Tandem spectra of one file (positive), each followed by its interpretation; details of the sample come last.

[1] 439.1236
69.0342 (I=138) (C4H5O+)
97.0289 (I=393) (C5H5O2+)
109.0286 (I=15)
127.0393 (I=19)
150.1636 (I=16)
163.0389 (I=999)
173.8547 (I=15)
181.0497 (I=56) (C9H9O4+)
215.7621 (I=14)
325.0920 (I=57) (C15H17O8+)
Call: C20H23O11+; most likely C20H22O11 as [M+H]+. No structure assigned. RT 176 s.
Possible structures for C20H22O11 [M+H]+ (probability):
O=C(C=Cc1ccc(O)c(O)c1)OCC1OC(OCC2=CCOC2=O)C(O)C(O)C1O (in silico), p=14%
other, p=86%

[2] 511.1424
187.0576 (I=9)
347.0735 (I=24) (C15H16NaO8+)
435.0896 (I=193) (C18H20NaO11+ loss of C3H8O2)
450.1126 (I=30)
451.1235 (I=7)
465.1374 (I=13)
467.1154 (I=48) (C19H24NaO12+ loss of C2H4O)
479.1158 (I=444) (C20H24NaO12+ loss of CH4O)
493.1314 (I=247) (C21H26NaO12+ loss of H2O)
511.1420 (I=999) (C21H28NaO13+ precursor)
Call: Best ion formula, uncertain: C21H28NaO13+. RT 188 s.

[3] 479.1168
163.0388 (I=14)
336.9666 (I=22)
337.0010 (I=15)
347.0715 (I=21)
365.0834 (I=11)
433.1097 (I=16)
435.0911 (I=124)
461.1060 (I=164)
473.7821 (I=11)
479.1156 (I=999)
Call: No confident match or formula. RT 199 s.

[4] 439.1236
69.0341 (I=160) (C4H5O+)
81.9341 (I=13)
97.0288 (I=374) (C5H5O2+)
109.0288 (I=21)
143.0244 (I=14)
163.0388 (I=999)
181.0497 (I=68) (C9H9O4+)
325.0914 (I=67) (C15H17O8+)
373.6562 (I=19)
409.8965 (I=17)
Call: C20H23O11+; most likely C20H22O11 as [M+H]+. No structure assigned. RT 180 s.
Possible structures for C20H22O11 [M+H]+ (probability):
O=C(C=Cc1ccc(O)c(O)c1)OCC1OC(OCC2=CCOC2=O)C(O)C(O)C1O (in silico), p=14%
other, p=86%

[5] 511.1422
187.0576 (I=8)
347.0733 (I=24) (C15H16NaO8+)
435.0894 (I=223) (C18H20NaO11+ loss of C3H8O2)
450.1129 (I=23)
451.1209 (I=10)
465.1351 (I=9)
467.1158 (I=50) (C19H24NaO12+ loss of C2H4O)
479.1157 (I=490) (C20H24NaO12+ loss of CH4O)
493.1311 (I=247) (C21H26NaO12+ loss of H2O)
511.1419 (I=999) (C21H28NaO13+ precursor)
Call: Best ion formula, uncertain: C21H28NaO13+. RT 182 s.

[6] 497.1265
347.0741 (I=37)
435.0896 (I=350) (C18H20NaO11+ loss of C2H6O2)
451.1217 (I=34)
453.1005 (I=34)
479.1157 (I=972) (C20H24NaO12+ loss of H2O)
497.1263 (I=999) (C20H26NaO13+ precursor)
Call: The ion is C20H26NaO13+. Another ion of the same compound would help confirm this. RT 174 s.

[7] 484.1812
62.0607 (I=188) (C2H8NO+)
112.0760 (I=231) (C6H10NO+)
124.0757 (I=426) (C7H10NO+)
126.0913 (I=493) (C7H12NO+)
142.0862 (I=999) (C7H12NO2+)
160.0967 (I=453) (C7H14NO3+)
163.0388 (I=922)
325.0917 (I=426) (C15H17O8+)
466.1721 (I=167) (C22H28NO10+ loss of H2O)
484.1832 (I=182) (C22H30NO11+ precursor)
Call: The ion is C22H30NO11+. RT 196 s.

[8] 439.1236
69.0341 (I=120) (C4H5O+)
69.9537 (I=13)
97.0288 (I=351) (C5H5O2+)
163.0389 (I=999)
181.0497 (I=60) (C9H9O4+)
325.0908 (I=51) (C15H17O8+)
Call: C20H23O11+; most likely C20H22O11 as [M+H]+. No structure assigned. RT 182 s.
Possible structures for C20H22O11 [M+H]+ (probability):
O=C(C=Cc1ccc(O)c(O)c1)OCC1OC(OCC2=CCOC2=O)C(O)C(O)C1O (in silico), p=14%
other, p=86%

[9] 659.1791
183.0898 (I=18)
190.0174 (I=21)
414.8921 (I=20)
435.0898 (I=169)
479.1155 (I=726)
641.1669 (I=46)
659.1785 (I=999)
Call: Unknown. RT 205 s.

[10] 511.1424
187.0580 (I=7)
347.0725 (I=25) (C15H16NaO8+)
435.0897 (I=247) (C18H20NaO11+ loss of C3H8O2)
450.1118 (I=19)
451.1219 (I=11)
465.1354 (I=9)
467.1162 (I=50) (C19H24NaO12+ loss of C2H4O)
479.1158 (I=619) (C20H24NaO12+ loss of CH4O)
493.1313 (I=220) (C21H26NaO12+ loss of H2O)
511.1420 (I=999) (C21H28NaO13+ precursor)
Call: Best ion formula, uncertain: C21H28NaO13+. RT 202 s.

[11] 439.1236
69.0341 (I=109) (C4H5O+)
81.0340 (I=13)
97.0288 (I=269) (C5H5O2+)
109.0288 (I=11)
127.0390 (I=13)
145.0284 (I=16)
163.0388 (I=999)
181.0494 (I=49) (C9H9O4+)
325.0914 (I=53) (C15H17O8+)
Call: C20H23O11+; most likely C20H22O11 as [M+H]+. No structure assigned. RT 216 s.
Possible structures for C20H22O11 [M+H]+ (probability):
O=C(C=Cc1ccc(O)c(O)c1)OCC1OC(OCC2=CCOC2=O)C(O)C(O)C1O (in silico), p=14%
other, p=86%

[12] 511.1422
187.0583 (I=7)
347.0736 (I=22) (C15H16NaO8+)
435.0897 (I=207) (C18H20NaO11+ loss of C3H8O2)
450.1140 (I=26)
451.1206 (I=8)
465.1367 (I=9)
467.1169 (I=45)
479.1160 (I=455) (C20H24NaO12+ loss of CH4O)
493.1315 (I=245) (C21H26NaO12+ loss of H2O)
511.1420 (I=999) (C21H28NaO13+ precursor)
Call: Best ion formula, uncertain: C21H28NaO13+. RT 189 s.

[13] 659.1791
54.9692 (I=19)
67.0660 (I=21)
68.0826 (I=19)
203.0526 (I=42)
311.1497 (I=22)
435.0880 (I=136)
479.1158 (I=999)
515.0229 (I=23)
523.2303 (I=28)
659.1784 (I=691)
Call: Unassigned. RT 199 s.

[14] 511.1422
187.0580 (I=10)
347.0728 (I=25) (C15H16NaO8+)
435.0893 (I=219) (C18H20NaO11+ loss of C3H8O2)
450.1135 (I=30)
451.1236 (I=9)
467.1165 (I=61)
479.0444 (I=17)
479.1156 (I=510) (C20H24NaO12+ loss of CH4O)
493.1311 (I=242) (C21H26NaO12+ loss of H2O)
511.1419 (I=999) (C21H28NaO13+ precursor)
Call: Best ion formula, uncertain: C21H28NaO13+. RT 177 s.

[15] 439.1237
69.0341 (I=110) (C4H5O+)
97.0288 (I=269) (C5H5O2+)
127.0393 (I=15)
135.0448 (I=15)
163.0389 (I=999)
181.0497 (I=60) (C9H9O4+)
204.2298 (I=13)
311.8367 (I=13)
325.0915 (I=52) (C15H17O8+)
336.9741 (I=21)
Call: C20H23O11+; most likely C20H22O11 as [M+H]+. No structure assigned. RT 190 s.
Possible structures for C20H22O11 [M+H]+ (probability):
O=C(C=Cc1ccc(O)c(O)c1)OCC1OC(OCC2=CCOC2=O)C(O)C(O)C1O (in silico), p=14%
other, p=86%

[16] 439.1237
69.0342 (I=143) (C4H5O+)
94.9829 (I=13)
97.0288 (I=374) (C5H5O2+)
145.0292 (I=18)
163.0389 (I=999)
181.0495 (I=84) (C9H9O4+)
200.0052 (I=15)
325.0911 (I=49) (C15H17O8+)
370.2038 (I=20)
Call: C20H23O11+; most likely C20H22O11 as [M+H]+. No structure assigned. RT 177 s.
Possible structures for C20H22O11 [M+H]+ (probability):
O=C(C=Cc1ccc(O)c(O)c1)OCC1OC(OCC2=CCOC2=O)C(O)C(O)C1O (in silico), p=14%
other, p=86%

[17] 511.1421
187.0580 (I=12)
347.0733 (I=38)
435.0895 (I=335) (C18H20NaO11+ loss of C3H8O2)
450.1152 (I=20)
451.1201 (I=17)
453.0991 (I=11)
467.1155 (I=36)
479.1157 (I=963) (C20H24NaO12+ loss of CH4O)
493.1317 (I=161) (C21H26NaO12+ loss of H2O)
511.1420 (I=999) (C21H28NaO13+ precursor)
Call: Best ion formula, uncertain: C21H28NaO13+. RT 207 s.

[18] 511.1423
187.0580 (I=10)
347.0733 (I=26) (C15H16NaO8+)
435.0896 (I=192) (C18H20NaO11+ loss of C3H8O2)
450.1131 (I=25)
451.1206 (I=7)
465.1385 (I=11)
467.1159 (I=54) (C19H24NaO12+ loss of C2H4O)
479.1158 (I=462) (C20H24NaO12+ loss of CH4O)
493.1315 (I=231) (C21H26NaO12+ loss of H2O)
511.1420 (I=999) (C21H28NaO13+ precursor)
Call: Best ion formula, uncertain: C21H28NaO13+. RT 187 s.

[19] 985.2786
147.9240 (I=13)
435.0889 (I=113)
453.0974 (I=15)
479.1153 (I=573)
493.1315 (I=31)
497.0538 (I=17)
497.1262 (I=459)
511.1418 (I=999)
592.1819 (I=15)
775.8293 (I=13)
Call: Not annotated. RT 213 s.

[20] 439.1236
69.0342 (I=100) (C4H5O+)
81.0339 (I=15)
97.0288 (I=334) (C5H5O2+)
163.0390 (I=999)
181.0490 (I=46) (C9H9O4+)
282.8691 (I=17)
325.0898 (I=26)
336.9643 (I=30)
337.0024 (I=27)
399.3391 (I=16)
Call: C20H23O11+; most likely C20H22O11 as [M+H]+. No structure assigned. RT 187 s.
Possible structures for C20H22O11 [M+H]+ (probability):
O=C(C=Cc1ccc(O)c(O)c1)OCC1OC(OCC2=CCOC2=O)C(O)C(O)C1O (in silico), p=14%
other, p=86%

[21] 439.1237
69.0341 (I=145) (C4H5O+)
97.0288 (I=306) (C5H5O2+)
135.0435 (I=20)
145.0275 (I=21)
151.8978 (I=15)
154.8118 (I=16)
163.0389 (I=999)
181.0495 (I=54) (C9H9O4+)
283.9808 (I=18)
325.0913 (I=62) (C15H17O8+)
Call: C20H23O11+; most likely C20H22O11 as [M+H]+. No structure assigned. RT 178 s.
Possible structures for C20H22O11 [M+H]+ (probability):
O=C(C=Cc1ccc(O)c(O)c1)OCC1OC(OCC2=CCOC2=O)C(O)C(O)C1O (in silico), p=14%
other, p=86%

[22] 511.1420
347.0740 (I=27)
435.0895 (I=315) (C18H20NaO11+ loss of C3H8O2)
450.1133 (I=11)
451.1192 (I=22)
453.0992 (I=13)
467.1152 (I=14)
479.1158 (I=999) (C20H24NaO12+ loss of CH4O)
493.1319 (I=80) (C21H26NaO12+ loss of H2O)
511.1419 (I=802) (C21H28NaO13+ precursor)
Call: Best ion formula, uncertain: C21H28NaO13+. RT 211 s.

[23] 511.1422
347.0728 (I=29)
435.0897 (I=388) (C18H20NaO11+ loss of C3H8O2)
450.1136 (I=18)
451.1223 (I=16)
453.1007 (I=10)
467.1196 (I=22)
479.1158 (I=999) (C20H24NaO12+ loss of CH4O)
493.1315 (I=157) (C21H26NaO12+ loss of H2O)
511.1421 (I=987) (C21H28NaO13+ precursor)
Call: Best ion formula, uncertain: C21H28NaO13+. RT 220 s.

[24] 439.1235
56.0109 (I=14)
69.0342 (I=114) (C4H5O+)
89.9587 (I=15)
97.0288 (I=395) (C5H5O2+)
119.8551 (I=14)
127.0386 (I=23)
163.0389 (I=999)
181.0500 (I=66) (C9H9O4+)
311.0704 (I=15)
325.0921 (I=56) (C15H17O8+)
Call: C20H23O11+; most likely C20H22O11 as [M+H]+. No structure assigned. RT 175 s.
Possible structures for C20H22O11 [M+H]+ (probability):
O=C(C=Cc1ccc(O)c(O)c1)OCC1OC(OCC2=CCOC2=O)C(O)C(O)C1O (in silico), p=14%
other, p=86%

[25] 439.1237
61.0209 (I=14)
69.0342 (I=114) (C4H5O+)
78.0195 (I=13)
97.0288 (I=327) (C5H5O2+)
145.0282 (I=21)
163.0389 (I=999)
169.9983 (I=21)
181.0499 (I=48) (C9H9O4+)
325.0916 (I=50) (C15H17O8+)
336.9807 (I=29)
Call: C20H23O11+; most likely C20H22O11 as [M+H]+. No structure assigned. RT 184 s.
Possible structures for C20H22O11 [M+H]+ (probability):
O=C(C=Cc1ccc(O)c(O)c1)OCC1OC(OCC2=CCOC2=O)C(O)C(O)C1O (in silico), p=14%
other, p=86%

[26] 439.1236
69.0342 (I=113) (C4H5O+)
97.0288 (I=403) (C5H5O2+)
133.9347 (I=17)
156.9127 (I=19)
163.0388 (I=999)
181.0490 (I=65) (C9H9O4+)
214.8982 (I=17)
325.0921 (I=50) (C15H17O8+)
377.7397 (I=19)
Call: C20H23O11+; most likely C20H22O11 as [M+H]+. No structure assigned. RT 181 s.
Possible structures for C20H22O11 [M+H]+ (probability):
O=C(C=Cc1ccc(O)c(O)c1)OCC1OC(OCC2=CCOC2=O)C(O)C(O)C1O (in silico), p=14%
other, p=86%

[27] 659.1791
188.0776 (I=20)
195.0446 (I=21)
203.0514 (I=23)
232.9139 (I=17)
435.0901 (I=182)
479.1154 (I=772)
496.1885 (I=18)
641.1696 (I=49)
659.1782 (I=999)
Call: No confident match or formula. RT 204 s.

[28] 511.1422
187.0578 (I=9)
347.0733 (I=26) (C15H16NaO8+)
435.0896 (I=207) (C18H20NaO11+ loss of C3H8O2)
450.1128 (I=27)
451.1206 (I=9)
465.1377 (I=12)
467.1152 (I=47) (C19H24NaO12+ loss of C2H4O)
479.1158 (I=471) (C20H24NaO12+ loss of CH4O)
493.1315 (I=242) (C21H26NaO12+ loss of H2O)
511.1420 (I=999) (C21H28NaO13+ precursor)
Call: Best ion formula, uncertain: C21H28NaO13+. RT 185 s.

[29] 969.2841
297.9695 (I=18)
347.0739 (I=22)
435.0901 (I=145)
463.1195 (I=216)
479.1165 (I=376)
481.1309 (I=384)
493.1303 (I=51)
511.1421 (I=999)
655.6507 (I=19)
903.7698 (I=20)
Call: No confident match or formula. RT 217 s.

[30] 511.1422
187.0578 (I=9)
347.0739 (I=31) (C15H16NaO8+)
435.0894 (I=328) (C18H20NaO11+ loss of C3H8O2)
450.1126 (I=26)
451.1202 (I=15)
465.1364 (I=13)
467.1158 (I=28)
479.1158 (I=731) (C20H24NaO12+ loss of CH4O)
493.1314 (I=223) (C21H26NaO12+ loss of H2O)
511.1420 (I=999) (C21H28NaO13+ precursor)
Call: Best ion formula, uncertain: C21H28NaO13+. RT 221 s.

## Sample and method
Source: Dicksonia antarctica
Instrument: Orbitrap Fusion
Setting: botanical garden, adult live plants
Material: leaf
Dataset: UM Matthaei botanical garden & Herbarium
